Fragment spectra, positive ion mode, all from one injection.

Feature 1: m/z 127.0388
53.0388 ... 7 <C4H5+ (C2H2O3 lost)>
67.0542 ... 7
71.0490 ... 4 <C4H7O+ (C2O2 lost)>
81.0334 ... 62 <C5H5O+ (CH2O2 lost)>
81.0697 ... 26
82.0650 ... 10
85.0282 ... 5 <C4H5O2+ (C2H2O lost)>
85.0508 ... 5
85.0646 ... 18
99.0439 ... 5 <C5H7O2+ (CO lost)>
109.0282 ... 57 <C6H5O2+ (H2O lost)>
109.0646 ... 8
109.1010 ... 4
127.0388 ... 100 <precursor>
Identity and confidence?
The ion is C6H7O3+. Eluted at 101 s.

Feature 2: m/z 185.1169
57.0701 ... 9 <C4H9+ (C6H8O3 lost)>
67.0542 ... 26 <C5H7+ (C5H10O3 lost)>
79.0541 ... 15 <C6H7+ (C4H10O3 lost)>
81.0697 ... 100 <C6H9+ (C4H8O3 lost)>
93.0697 ... 19 <C7H9+ (C3H8O3 lost)>
102.0548 ... 8
102.0912 ... 7
121.1010 ... 99 <C9H13+ (CH2O2 + H2O lost)>
123.1166 ... 34 <C9H15+ (CH2O3 lost)>
125.0595 ... 15 <C7H9O2+ (C3H8O lost)>
139.1115 ... 9 <C9H15O+ (CH2O2 lost)>
149.0958 ... 22 <C10H13O+ (2 H2O lost)>
167.1063 ... 64 <C10H15O2+ (H2O lost)>
185.1169 ... 91 <precursor>
Best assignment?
C10H17O3+; most likely C10H16O3 as [M+H]+. No structure assigned. Eluted at 102 s.

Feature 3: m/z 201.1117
67.0542 ... 7 <C5H7+ (C5H10O4 lost)>
79.0541 ... 19 <C6H7+ (C4H10O4 lost)>
81.0697 ... 9 <C6H9+ (C4H8O4 lost)>
93.0697 ... 21 <C7H9+ (C3H8O4 lost)>
95.0854 ... 8 <C7H11+ (C3H6O4 lost)>
109.1010 ... 18 <C8H13+ (C2H4O4 lost)>
119.0853 ... 22 <C9H11+ (CH6O4 lost)>
121.1010 ... 15 <C9H13+ (CH4O4 lost)>
123.0802 ... 8 <C8H11O+ (C2H6O3 lost)>
137.0959 ... 25 <C9H13O+ (CH2O2 + H2O lost)>
147.0802 ... 26 <C10H11O+ (3 H2O lost)>
165.0907 ... 100 <C10H13O2+ (2 H2O lost)>
183.1015 ... 66 <C10H15O3+ (H2O lost)>
201.1115 ... 52 <precursor>
What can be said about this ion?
C10H17O4+; most likely C10H16O4 as [M+H]+. No structure assigned. Eluted at 107 s.

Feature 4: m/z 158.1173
55.0545 ... 5 <C4H7+ (C4H9NO2 lost)>
69.0699 ... 4 <C5H9+ (C3H7NO2 lost)>
71.0854 ... 4 <C5H11+ (C3H5NO2 lost)>
81.0698 ... 4 <C6H9+ (C2H7NO2 lost)>
95.0854 ... 12 <C7H11+ (CH5NO2 lost)>
97.0647 ... 4 <C6H9O+ (C2H7NO lost)>
97.1010 ... 4 <C7H13+ (CH3NO2 lost)>
98.0963 ... 8 <C6H12N+ (C2H4O2 lost)>
99.0803 ... 5 <C6H11O+ (C2H5NO lost)>
116.1068 ... 51 <C6H14NO+ (C2H2O lost)>
123.0802 ... 4 <C8H11O+ (H2O + NH3 lost)>
125.0023 ... 4
140.1067 ... 10 <C8H14NO+ (H2O lost)>
158.1173 ... 100 <precursor>
Annotation?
C8H16NO2+; most likely C8H15NO2 as [M+H]+. No structure assigned. Eluted at 108 s.

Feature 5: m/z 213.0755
57.0337 ... 16 <C3H5O+ (C7H8O4 lost)>
57.0701 ... 100 <C4H9+ (C6H4O5 lost)>
81.0698 ... 30 <C6H9+ (C4H4O5 lost)>
83.0490 ... 31 <C5H7O+ (C5H6O4 lost)>
85.0283 ... 28 <C4H5O2+ (C6H8O3 lost)>
85.0646 ... 18 <C5H9O+ (C5H4O4 lost)>
95.0490 ... 21 <C6H7O+ (C4H6O4 lost)>
95.0854 ... 25 <C7H11+ (C3H2O5 lost)>
101.0596 ... 28 <C5H9O2+ (C5H4O3 lost)>
170.0808 ... 19
172.0965 ... 93
177.0543 ... 24 <C10H9O3+ (2 H2O lost)>
195.0646 ... 17 <C10H11O4+ (H2O lost)>
213.0750 ... 40 <precursor>
What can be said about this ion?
The ion is C10H13O5+. Eluted at 111 s.

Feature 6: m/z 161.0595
79.0541 ... 7 <C6H7+ (C4H2O2 lost)>
86.0962 ... 5
91.0540 ... 10 <C7H7+ (C3H2O2 lost)>
105.0697 ... 62 <C8H9+ (C2O2 lost)>
107.0490 ... 5 <C7H7O+ (C3H2O lost)>
115.0540 ... 7 <C9H7+ (CH2O2 lost)>
117.0697 ... 5 <C9H9+ (CO2 lost)>
118.0649 ... 6
119.0490 ... 11 <C8H7O+ (C2H2O lost)>
119.0854 ... 5
133.0645 ... 64 <C9H9O+ (CO lost)>
133.1007 ... 8
138.0338 ... 5
161.0594 ... 100 <precursor>
Which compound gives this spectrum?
The ion is C10H9O2+. Eluted at 115 s.

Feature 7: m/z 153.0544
79.0541 ... 97 <C6H7+ (C2H2O3 lost)>
81.0697 ... 5 <C6H9+ (C2O3 lost)>
83.0490 ... 8 <C5H7O+ (C3H2O2 lost)>
93.0698 ... 5
95.0490 ... 9 <C6H7O+ (C2H2O2 lost)>
107.0490 ... 100 <C7H7O+ (CH2O2 lost)>
107.0853 ... 6
108.0522 ... 6
109.0283 ... 5 <C6H5O2+ (C2H4O lost)>
110.0599 ... 27
111.0439 ... 7 <C6H7O2+ (C2H2O lost)>
135.0438 ... 25 <C8H7O2+ (H2O lost)>
135.0803 ... 5
153.0546 ... 7 <precursor>
What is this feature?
C8H9O3+; most likely C8H8O3 as [M+H]+. No structure assigned. Eluted at 116 s.
Structure candidates for C8H8O3 [M+H]+, most likely first: 6,8a-dihydro-4aH-pyrano[3,2-b]pyran-2-one, O=C1C=CC2OCC=CC2O1, p=0.06; CC1OC1C=C1C=CC(=O)O1 (in silico), p=0.06; 5-[(E)-4-hydroxybut-2-enylidene]furan-2-one, O=C1C=CC(=CC=CCO)O1, p=0.03; something else, p=0.85

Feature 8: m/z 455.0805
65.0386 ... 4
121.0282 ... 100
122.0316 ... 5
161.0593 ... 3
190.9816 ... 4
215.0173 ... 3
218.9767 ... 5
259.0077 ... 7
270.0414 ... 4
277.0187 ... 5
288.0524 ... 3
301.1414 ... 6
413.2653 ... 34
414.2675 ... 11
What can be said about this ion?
No annotation. Eluted at 118 s.

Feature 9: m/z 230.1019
57.0701 ... 24 <C4H9+ (C6H7NO5 lost)>
81.0699 ... 8 <C6H9+ (C4H7NO5 lost)>
85.0647 ... 10 <C5H9O+ (C5H7NO4 lost)>
86.0962 ... 10 <C5H12N+ (C5H4O5 lost)>
100.0392 ... 21 <C4H6NO2+ (C6H10O3 lost)>
109.1010 ... 13 <C8H13+ (C2H3NO5 lost)>
121.0283 ... 12 <C7H5O2+ (C3H11NO3 lost)>
128.0342 ... 10 <C5H6NO3+ (C5H10O2 lost)>
141.0908 ... 100 <C8H13O2+ (C2H3NO3 lost)>
166.0857 ... 14 <C9H12NO2+ (CH2O2 + H2O lost)>
169.0858 ... 9 <C9H13O3+ (CH3NO2 lost)>
184.0965 ... 24 <C9H14NO3+ (CH2O2 lost)>
194.0808 ... 36 <C10H12NO3+ (2 H2O lost)>
212.0908 ... 25 <C10H14NO4+ (H2O lost)>
Best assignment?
C10H16NO5+; most likely C10H15NO5 as [M+H]+. No structure assigned. Eluted at 119 s.

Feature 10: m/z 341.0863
60.0446 ... 32
193.0489 ... 40 <C10H9O4+ (C5H8O5 lost)>
205.0856 ... 59 <C12H13O3+ (C3H4O6 lost)>
215.0702 ... 45 <C13H11O3+ (C2H6O6 lost)>
217.0856 ... 80 <C13H13O3+ (C2H4O6 lost)>
221.0438 ... 82 <C11H9O5+ (C4H8O4 lost)>
233.0803 ... 100 <C13H13O4+ (C2H4O5 lost)>
249.0391 ... 98 <C12H9O6+ (C3H8O3 lost)>
259.0597 ... 38 <C14H11O5+ (CH6O4 lost)>
261.0756 ... 43 <C14H13O5+ (CH4O4 lost)>
277.0707 ... 34 <C14H13O6+ (CH2O2 + H2O lost)>
279.0859 ... 32 <C14H15O6+ (CH2O3 lost)>
298.2735 ... 36
305.0641 ... 29 <C15H13O7+ (2 H2O lost)>
Annotation?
C15H17O9+; most likely C15H16O9 as [M+H]+. No structure assigned. Eluted at 120 s.

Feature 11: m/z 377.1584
79.0542 ... 33 <C6H7+>
81.0334 ... 22 <C5H5O+>
81.0697 ... 28 <C6H9+>
91.0540 ... 22 <C7H7+>
93.0697 ... 26 <C7H9+>
95.0491 ... 49 <C6H7O+>
105.0698 ... 24 <C8H9+>
109.0647 ... 74 <C7H9O+>
119.0490 ... 81 <C8H7O+>
121.0648 ... 20 <C8H9O+>
137.0595 ... 100 <C8H9O2+>
181.0853 ... 22 <C10H13O3+ (C10H12O4 lost)>
335.1655 ... 81
336.1696 ... 24
What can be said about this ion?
The ion is C20H25O7+. Eluted at 125 s.

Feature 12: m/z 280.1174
67.0542 ... 56 <C5H7+>
81.0698 ... 91 <C6H9+ (C8H9NO5 lost)>
95.0854 ... 87 <C7H11+ (C7H7NO5 lost)>
105.0697 ... 40 <C8H9+ (C6H9NO5 lost)>
109.1010 ... 49 <C8H13+ (C6H5NO5 lost)>
123.1166 ... 30 <C9H15+ (C5H3NO5 lost)>
133.0645 ... 55 <C9H9O+ (C5H9NO4 lost)>
148.0391 ... 49 <C8H6NO2+ (C6H12O3 lost)>
159.0800 ... 33 <C11H11O+ (C3H7NO4 lost)>
161.0593 ... 79 <C10H9O2+ (C4H9NO3 lost)>
161.0955 ... 31 <C11H13O+ (C3H5NO4 lost)>
176.0703 ... 66 <C10H10NO2+ (C4H8O3 lost)>
187.0751 ... 42 <C12H11O2+ (C2H7NO3 lost)>
208.0965 ... 100 <C11H14NO3+ (C3H4O2 lost)>
Annotation?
C14H18NO5+; most likely C14H17NO5 as [M+H]+. No structure assigned. Eluted at 127 s.
Structure candidates for C14H17NO5 [M+H]+, most likely first: C=C1C(O)C2(C(=O)N1OC)C(=CCC)C=CC(=O)C2O, p=0.43; CCC=C1C=CC(=O)C(O)C12C(=O)N(OC)C1(C)OC21, p=0.07; something else, p=0.50

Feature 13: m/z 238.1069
95.0489 ... 37 <C6H7O+ (C6H9NO3 lost)>
133.0645 ... 20 <C9H9O+ (C3H7NO3 lost)>
134.0597 ... 43 <C8H8NO+ (C4H8O3 lost)>
135.0438 ... 39 <C8H7O2+ (C4H9NO2 lost)>
138.0547 ... 16 <C7H8NO2+ (C5H8O2 lost)>
150.0910 ... 38 <C9H12NO+ (C3H4O3 lost)>
152.0702 ... 30 <C8H10NO2+ (C4H6O2 lost)>
161.0593 ... 33 <C10H9O2+ (C2H7NO2 lost)>
178.0858 ... 22 <C10H12NO2+ (C2H4O2 lost)>
179.0699 ... 24 <C10H11O3+ (C2H5NO lost)>
192.1014 ... 25 <C11H14NO2+ (CH2O2 lost)>
198.1121 ... 100
219.0646 ... 18
238.1067 ... 66 <precursor>
Best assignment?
The ion is C12H16NO4+. Eluted at 127 s.

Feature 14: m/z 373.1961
72.0807 ... 11 <C4H10N+>
84.0807 ... 25 <C5H10N+>
147.0651 ... 13 <C6H11O4+>
179.1543 ... 13 <C11H19N2+ (C6H10O7 lost)>
210.1121 ... 19 <C11H16NO3+ (C6H13NO4 lost)>
225.1592 ... 42 <C12H21N2O2+ (C5H8O5 lost)>
228.1225 ... 33 <C11H18NO4+ (C6H11NO3 lost)>
246.1331 ... 87 <C11H20NO5+ (C6H9NO2 lost)>
253.1540 ... 16 <C13H21N2O3+ (C4H8O4 lost)>
265.1540 ... 20 <C14H21N2O3+ (C3H8O4 lost)>
327.1907 ... 82 <C16H27N2O5+ (CH2O2 lost)>
345.2009 ... 81 <C16H29N2O6+ (CO lost)>
355.1859 ... 21 <C17H27N2O6+ (H2O lost)>
373.1960 ... 100 <precursor>
Best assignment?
The ion is C17H29N2O7+. Eluted at 127 s.

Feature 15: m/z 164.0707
79.0541 ... 58 <C6H7+ (C3H3NO2 lost)>
91.0540 ... 11 <C7H7+ (C2H3NO2 lost)>
93.0698 ... 10 <C7H9+ (C2HNO2 lost)>
95.0490 ... 10 <C6H7O+ (C3H3NO lost)>
105.0697 ... 9 <C8H9+ (CHNO2 lost)>
107.0489 ... 11 <C7H7O+ (C2H3NO lost)>
117.0696 ... 21
119.0490 ... 9 <C8H7O+ (CH3NO lost)>
119.0853 ... 11
123.0438 ... 100 <C7H7O2+ (C2H3N lost)>
135.0803 ... 13
145.0645 ... 12
147.0438 ... 49 <C9H7O2+ (NH3 lost)>
164.0698 ... 85 <precursor>
Annotation?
The ion is C9H10NO2+. Eluted at 130 s.

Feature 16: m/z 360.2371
73.0283 ... 3
76.0756 ... 9 <C3H10NO+>
81.0698 ... 8 <C6H9+>
84.0806 ... 5 <C5H10N+>
116.1068 ... 100 <C6H14NO+>
117.1101 ... 3
123.1166 ... 24 <C9H15+>
142.1225 ... 4 <C8H16NO+>
145.0493 ... 5 <C6H9O4+>
159.0649 ... 4 <C7H11O4+>
176.0912 ... 4
216.1226 ... 18 <C10H18NO4+ (C8H16O2 lost)>
320.1110 ... 2
360.2372 ... 62 <precursor>
Best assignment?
C18H34NO6+; most likely C18H33NO6 as [M+H]+. No structure assigned. Eluted at 133 s.

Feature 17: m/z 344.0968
81.0334 ... 63 <C5H5O+>
93.0333 ... 3
95.0490 ... 3
99.0440 ... 4 <C5H7O2+>
109.0283 ... 45 <C6H5O2+>
109.1011 ... 5 <C8H13+>
127.0388 ... 27 <C6H7O3+>
137.0232 ... 25 <C7H5O3+>
155.0336 ... 100 <C7H7O4+ (C7H11NO5 lost)>
156.0366 ... 4
173.0442 ... 15 <C7H9O5+ (C7H9NO4 lost)>
189.0547 ... 3
263.0548 ... 3
344.0964 ... 9 <precursor>
What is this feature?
The ion is C14H18NO9+. Eluted at 135 s.

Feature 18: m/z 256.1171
60.0446 ... 100 <C2H6NO+ (C10H12O4 lost)>
95.0491 ... 36 <C6H7O+ (C6H11NO4 lost)>
121.0282 ... 42 <C7H5O2+ (C5H13NO3 lost)>
125.0596 ... 29 <C7H9O2+ (C5H9NO3 lost)>
163.0724 ... 37
168.0805 ... 26
168.1016 ... 40 <C9H14NO2+ (C3H4O3 lost)>
179.0697 ... 20 <C10H11O3+ (C2H7NO2 lost)>
196.0964 ... 23 <C10H14NO3+ (C2H4O2 lost)>
210.1119 ... 38 <C11H16NO3+ (CH2O2 lost)>
215.0677 ... 33
237.1385 ... 57
238.1073 ... 25 <C12H16NO4+ (H2O lost)>
256.1178 ... 61 <precursor>
Annotation?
The ion is C12H18NO5+. Eluted at 135 s.

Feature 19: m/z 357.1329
79.0540 ... 2
81.0698 ... 2
95.0490 ... 10 <C6H7O+>
105.0698 ... 16 <C8H9+>
119.0491 ... 4 <C8H7O+>
121.0281 ... 3
123.0438 ... 2
133.0646 ... 12 <C9H9O+>
135.0442 ... 2
151.0734 ... 2
161.0595 ... 100 <C10H9O2+ (C10H12O4 lost)>
162.0628 ... 7
179.0698 ... 5 <C10H11O3+ (C10H10O3 lost)>
357.1296 ... 4 <precursor>
What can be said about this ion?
The ion is C20H21O6+. Eluted at 135 s.

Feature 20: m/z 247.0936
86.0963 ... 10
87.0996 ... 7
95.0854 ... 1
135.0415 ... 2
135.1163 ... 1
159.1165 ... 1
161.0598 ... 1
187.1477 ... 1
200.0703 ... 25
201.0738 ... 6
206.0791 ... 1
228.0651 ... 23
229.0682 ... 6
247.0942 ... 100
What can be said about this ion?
No annotation. Eluted at 136 s.

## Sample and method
Acquired on: Q Exactive
Study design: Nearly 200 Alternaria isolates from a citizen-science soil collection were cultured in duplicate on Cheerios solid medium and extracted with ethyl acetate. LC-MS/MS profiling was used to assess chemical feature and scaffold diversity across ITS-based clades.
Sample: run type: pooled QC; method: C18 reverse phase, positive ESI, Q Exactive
Study: Chemical and Genetic Fungal Diversity
Tags: LCMS, ALTERNARIA
